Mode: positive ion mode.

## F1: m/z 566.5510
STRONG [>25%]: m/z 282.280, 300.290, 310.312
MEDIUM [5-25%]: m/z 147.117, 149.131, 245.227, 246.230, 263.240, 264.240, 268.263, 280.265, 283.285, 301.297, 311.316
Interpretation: Ion formula C36H72NO3+; adduct and structure open. Class: Fatty Acyls. It comes off at 512 s.
Assigned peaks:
  300.290 C18H38NO2+
  282.280 C18H36NO+
  268.263 C17H34NO+
  245.227 C18H29+
  147.117 C11H15+

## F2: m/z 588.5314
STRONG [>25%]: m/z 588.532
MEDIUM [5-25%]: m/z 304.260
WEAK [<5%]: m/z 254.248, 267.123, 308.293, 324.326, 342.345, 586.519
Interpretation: Ion formula C36H71NNaO3+; adduct and structure open. This ion alone may not settle the call. It comes off at 518 s.
Assigned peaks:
  588.532 C36H71NNaO3+ (precursor)
  324.326 C21H42NO+
  308.293 C18H39NNaO+
  304.260 C18H35NNaO+
  254.248 C16H32NO+

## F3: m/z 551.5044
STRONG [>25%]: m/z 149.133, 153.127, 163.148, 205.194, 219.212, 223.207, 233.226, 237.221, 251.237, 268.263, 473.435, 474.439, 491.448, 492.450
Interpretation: Ion formula C35H67O4+; adduct and structure open. Class: Fatty Acyls. It comes off at 519 s.
Assigned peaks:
  473.435 C32H57O2+
  251.237 C17H31O+
  237.221 C16H29O+
  233.226 C17H29+
  219.212 C16H27+
  205.194 C15H25+
  163.148 C12H19+
  153.127 C10H17O+
  149.133 C11H17+

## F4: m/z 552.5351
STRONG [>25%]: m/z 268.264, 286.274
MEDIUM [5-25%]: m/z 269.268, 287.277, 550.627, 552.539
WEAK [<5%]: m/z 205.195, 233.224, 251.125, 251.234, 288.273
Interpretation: Ion formula C35H70NO3+; adduct and structure open. It comes off at 542 s.
Assigned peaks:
  552.539 C35H70NO3+ (precursor)
  286.274 C17H36NO2+
  268.264 C17H34NO+

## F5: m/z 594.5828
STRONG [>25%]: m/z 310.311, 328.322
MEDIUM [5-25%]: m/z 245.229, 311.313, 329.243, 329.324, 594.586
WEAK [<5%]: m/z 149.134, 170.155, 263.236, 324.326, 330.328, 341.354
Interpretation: C38H76NO3+; most likely C38H75NO3 as [M+H]+. No structure assigned. Class: Fatty Acyls. It comes off at 545 s.
Assigned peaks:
  594.586 C38H76NO3+ (precursor)
  328.322 C20H42NO2+
  310.311 C20H40NO+
  263.236 C18H31O+
Structure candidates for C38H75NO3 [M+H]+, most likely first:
  2-(octadecanoylamino)ethyl octadecanoate, CCCCCCCCCCCCCCCCCC(=O)NCCOC(=O)CCCCCCCCCCCCCCCCC 18%
  N-(2-hydroxyethyl)-N-octadecanoyloctadecanamide, CCCCCCCCCCCCCCCCCC(=O)N(CCO)C(=O)CCCCCCCCCCCCCCCCC 3%
  none of these 79%

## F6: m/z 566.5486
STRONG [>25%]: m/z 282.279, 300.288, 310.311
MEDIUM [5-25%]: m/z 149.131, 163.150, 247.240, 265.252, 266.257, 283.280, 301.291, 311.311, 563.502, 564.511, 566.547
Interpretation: C36H72NO3+; most likely C36H71NO3 as [M+H]+. No structure assigned. It comes off at 560 s.
Assigned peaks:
  566.547 C36H72NO3+ (precursor)
  310.311 C20H40NO+
  300.288 C18H38NO2+
  282.279 C18H36NO+
  265.252 C18H33O+
Structure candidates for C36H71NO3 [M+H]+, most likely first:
  CCCCCCCCCCCCCCCCCC(=O)NCCOC(=O)CCCCCCCCCCCCCCC (in silico) 8%
  CCCCCCCCCCCCCCCCCC(=O)OCCNC(=O)CCCCCCCCCCCCCCC (in silico) 6%
  N-hexadecanoyl-N-(2-hydroxyethyl)octadecanamide, CCCCCCCCCCCCCCCCCC(=O)N(CCO)C(=O)CCCCCCCCCCCCCCC 5%
  none of these 81%

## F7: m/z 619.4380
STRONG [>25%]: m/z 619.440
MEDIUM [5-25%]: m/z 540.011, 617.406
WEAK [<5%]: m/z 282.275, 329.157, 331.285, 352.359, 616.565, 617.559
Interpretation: No annotation. It comes off at 567 s.

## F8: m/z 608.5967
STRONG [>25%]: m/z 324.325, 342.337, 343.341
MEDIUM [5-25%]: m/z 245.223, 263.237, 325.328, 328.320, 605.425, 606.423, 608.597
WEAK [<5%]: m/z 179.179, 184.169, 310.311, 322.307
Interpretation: Ion formula C39H78NO3+; adduct and structure open. It comes off at 575 s.
Assigned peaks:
  608.597 C39H78NO3+ (precursor)
  342.337 C21H44NO2+
  328.320 C20H42NO2+
  324.325 C21H42NO+
  263.237 C18H31O+

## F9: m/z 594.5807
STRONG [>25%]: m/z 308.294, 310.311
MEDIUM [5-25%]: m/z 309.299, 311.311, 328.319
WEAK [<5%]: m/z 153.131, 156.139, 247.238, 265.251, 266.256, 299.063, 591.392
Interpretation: C38H76NO3+; most likely C38H75NO3 as [M+H]+. No structure assigned. Class: Fatty Acyls. It comes off at 578 s.
Assigned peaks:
  310.311 C20H40NO+
  308.294 C20H38NO+
  156.139 C9H18NO+
Structure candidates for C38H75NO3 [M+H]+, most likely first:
  2-(octadecanoylamino)ethyl octadecanoate, CCCCCCCCCCCCCCCCCC(=O)NCCOC(=O)CCCCCCCCCCCCCCCCC 18%
  N-(2-hydroxyethyl)-N-octadecanoyloctadecanamide, CCCCCCCCCCCCCCCCCC(=O)N(CCO)C(=O)CCCCCCCCCCCCCCCCC 3%
  none of these 79%

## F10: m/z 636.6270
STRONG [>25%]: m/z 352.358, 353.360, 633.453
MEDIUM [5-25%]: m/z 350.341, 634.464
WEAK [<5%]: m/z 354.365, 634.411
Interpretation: Ion formula C41H82NO3+; adduct and structure open. It comes off at 628 s.
Assigned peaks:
  352.358 C23H46NO+
  350.341 C23H44NO+

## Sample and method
MS platform: maXis
Study design: Synthetic mixtures of acyl esters were made by esterification with fatty acids of different chain lengths and analysed by LC-MS/MS to create reference MS/MS spectra. These spectra support reverse metabolomics searches of public data. No biological comparison is designed.
Sample metadata: material: synthetic acyl ester mixture with fatty acid C18:0; run type: standard; method: LC-MS/MS, maXis Q-ToF, positive mode
Study: Synthetic mixtures of acyl esters
MassIVE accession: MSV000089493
